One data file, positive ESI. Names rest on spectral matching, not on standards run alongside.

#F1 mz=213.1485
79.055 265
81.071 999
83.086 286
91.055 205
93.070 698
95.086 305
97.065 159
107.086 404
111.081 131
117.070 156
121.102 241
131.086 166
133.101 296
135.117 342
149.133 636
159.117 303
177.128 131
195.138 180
The ion is C12H21O3+. Estimated probability 1.00. It comes off at 6.4 min.
Fragment ions: m/z 79.055 C6H7+; m/z 81.071 C6H9+; m/z 83.086 C6H11+; m/z 91.055 C7H7+; m/z 93.070 C7H9+; m/z 95.086 C7H11+; m/z 97.065 C6H9O+; m/z 107.086 C8H11+; m/z 111.081 C7H11O+; m/z 117.070 C9H9+ loss of C3H12O3; m/z 131.086 C10H11+ loss of C2H10O3; m/z 133.101 C10H13+ loss of C2H8O3; m/z 135.117 C10H15+ loss of C2H6O3; m/z 149.133 C11H17+ loss of CH2O2 + H2O; m/z 159.117 C12H15+ loss of 3 H2O; m/z 177.128 C12H17O+ loss of 2 H2O; m/z 195.138 C12H19O2+ loss of H2O

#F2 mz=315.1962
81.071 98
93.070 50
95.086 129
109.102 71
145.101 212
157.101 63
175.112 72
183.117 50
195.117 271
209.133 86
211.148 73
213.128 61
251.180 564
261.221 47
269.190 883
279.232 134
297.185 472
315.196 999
The ion is C20H27O3+. Class: Prenol lipids. Estimated probability 1.00. It comes off at 6.4 min.
Fragment ions: m/z 81.071 C6H9+; m/z 93.070 C7H9+; m/z 95.086 C7H11+; m/z 109.102 C8H13+; m/z 145.101 C11H13+; m/z 157.101 C12H13+; m/z 175.112 C12H15O+; m/z 183.117 C14H15+; m/z 195.117 C15H15+; m/z 209.133 C16H17+; m/z 211.148 C16H19+; m/z 213.128 C15H17O+; m/z 251.180 C19H23+ loss of CH2O2 + H2O; m/z 269.190 C19H25O+ loss of CH2O2; m/z 297.185 C20H25O2+ loss of H2O; m/z 315.196 C20H27O3+ (precursor)

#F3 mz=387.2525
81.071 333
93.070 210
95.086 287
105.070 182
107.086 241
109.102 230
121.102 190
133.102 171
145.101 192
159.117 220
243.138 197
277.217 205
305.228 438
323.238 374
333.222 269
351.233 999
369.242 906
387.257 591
C24H34O4, [M+H]+: Bufalin or an isomer (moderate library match). CC12CCC(O)CC1CCC1C2CCC2(C)C(c3ccc(=O)oc3)CCC12O. Class: Lipids and lipid-like molecules > Steroids and steroid derivatives. It comes off at 6.4 min.
Fragment ions: m/z 81.071 C6H9+; m/z 93.070 C7H9+; m/z 95.086 C7H11+; m/z 105.070 C8H9+; m/z 107.086 C8H11+; m/z 109.102 C8H13+; m/z 133.102 C10H13+; m/z 145.101 C11H13+; m/z 159.117 C12H15+; m/z 243.138 C16H19O2+; m/z 305.228 C23H29+ loss of CH6O4; m/z 323.238 C23H31O+ loss of CH2O2 + H2O; m/z 333.222 C24H29O+ loss of 3 H2O; m/z 351.233 C24H31O2+ loss of 2 H2O; m/z 369.242 C24H33O3+ loss of H2O; m/z 387.257 C24H35O4+ (precursor)

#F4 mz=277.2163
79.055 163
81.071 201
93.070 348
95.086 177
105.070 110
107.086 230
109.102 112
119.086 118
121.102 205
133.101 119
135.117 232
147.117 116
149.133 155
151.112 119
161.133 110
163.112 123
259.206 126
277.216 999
The ion is C18H29O2+. Possibly formed in the source. Estimated probability 1.00. It comes off at 6.4 min.
Fragment ions: m/z 79.055 C6H7+; m/z 81.071 C6H9+; m/z 93.070 C7H9+; m/z 95.086 C7H11+; m/z 105.070 C8H9+; m/z 107.086 C8H11+; m/z 109.102 C8H13+; m/z 119.086 C9H11+; m/z 133.101 C10H13+; m/z 135.117 C10H15+; m/z 147.117 C11H15+; m/z 149.133 C11H17+; m/z 151.112 C10H15O+; m/z 161.133 C12H17+; m/z 163.112 C11H15O+; m/z 259.206 C18H27O+ loss of H2O; m/z 277.216 C18H29O2+ (precursor)

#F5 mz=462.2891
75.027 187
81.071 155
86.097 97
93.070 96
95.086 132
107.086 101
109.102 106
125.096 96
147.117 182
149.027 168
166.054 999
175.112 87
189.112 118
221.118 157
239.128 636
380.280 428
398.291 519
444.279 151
Likely formula C23H43NO6S ([M+H]+, ion C23H44NO6S+). Class: Carboxylic acids and derivatives. Estimated probability 0.83. It comes off at 6.5 min.
Fragment ions: m/z 75.027 C3H7S+; m/z 81.071 C6H9+; m/z 86.097 C5H12N+; m/z 93.070 C7H9+; m/z 95.086 C7H11+; m/z 107.086 C8H11+; m/z 109.102 C8H13+; m/z 125.096 C8H13O+; m/z 147.117 C11H15+; m/z 149.027 C5H9O3S+; m/z 166.054 C5H12NO3S+; m/z 175.112 C12H15O+; m/z 189.112 C9H17O4+; m/z 221.118 C13H17O3+; m/z 239.128 C13H19O4+; m/z 380.280 C22H38NO4+ loss of CH6O2S; m/z 398.291 C22H40NO5+ loss of CH4OS; m/z 444.279 C23H42NO5S+ loss of H2O
Chance of each structure for C23H43NO6S [M+H]+: CS(=O)CCC(NC(=O)CCCCCCCCCCCCCCCCC(=O)O)C(=O)O (in silico): 0.14; something else: 0.86

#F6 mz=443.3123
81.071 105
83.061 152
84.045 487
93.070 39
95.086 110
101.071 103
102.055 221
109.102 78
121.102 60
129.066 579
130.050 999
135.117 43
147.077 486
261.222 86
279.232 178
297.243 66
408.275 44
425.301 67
Likely formula C23H42N2O6 ([M+H]+, ion C23H43N2O6+). Class: Carboxylic acids and derivatives. Estimated probability 0.94. It comes off at 6.5 min.
Fragment ions: m/z 81.071 C6H9+; m/z 83.061 C4H7N2+; m/z 84.045 C4H6NO+; m/z 95.086 C7H11+; m/z 101.071 C4H9N2O+; m/z 102.055 C4H8NO2+; m/z 109.102 C8H13+; m/z 129.066 C5H9N2O2+; m/z 130.050 C5H8NO3+; m/z 135.117 C10H15+; m/z 147.077 C5H11N2O3+; m/z 261.222 C18H29O+; m/z 279.232 C18H31O2+; m/z 297.243 C18H33O3+; m/z 408.275 C23H38NO5+ loss of H2O + NH3; m/z 425.301 C23H41N2O5+ loss of H2O

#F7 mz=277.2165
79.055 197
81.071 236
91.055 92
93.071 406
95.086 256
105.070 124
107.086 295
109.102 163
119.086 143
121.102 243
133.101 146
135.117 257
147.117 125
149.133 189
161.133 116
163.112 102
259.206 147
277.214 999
No confident match or formula. It comes off at 6.5 min.

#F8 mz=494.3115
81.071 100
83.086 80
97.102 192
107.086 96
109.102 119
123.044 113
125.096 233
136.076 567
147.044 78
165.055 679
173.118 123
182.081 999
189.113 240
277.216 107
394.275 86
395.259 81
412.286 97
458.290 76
Likely formula C27H43NO7 ([M+H]+, ion C27H44NO7+). Class: Carboxylic acids and derivatives. Estimated probability 0.96. It comes off at 6.4 min.
Fragment ions: m/z 81.071 C6H9+; m/z 83.086 C6H11+; m/z 97.102 C7H13+; m/z 107.086 C8H11+; m/z 109.102 C8H13+; m/z 123.044 C7H7O2+; m/z 125.096 C8H13O+; m/z 136.076 C8H10NO+; m/z 147.044 C9H7O2+; m/z 165.055 C9H9O3+; m/z 173.118 C9H17O3+; m/z 182.081 C9H12NO3+; m/z 189.113 C9H17O4+; m/z 277.216 C18H29O2+; m/z 394.275 C26H36NO2+; m/z 395.259 C26H35O3+ loss of CH9NO4; m/z 412.286 C26H38NO3+ loss of CH6O4; m/z 458.290 C27H40NO5+ loss of 2 H2O

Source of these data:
Species: Mus musculus
Instrument: Q Exactive
Study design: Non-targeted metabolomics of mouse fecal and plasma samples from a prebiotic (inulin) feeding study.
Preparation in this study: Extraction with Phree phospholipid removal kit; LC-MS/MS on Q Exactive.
Material: feces
Treatment: inulin prebiotic
Extract: Phree phospholipid removal kit
Dataset: Plasma and Fecal Samples
Accession: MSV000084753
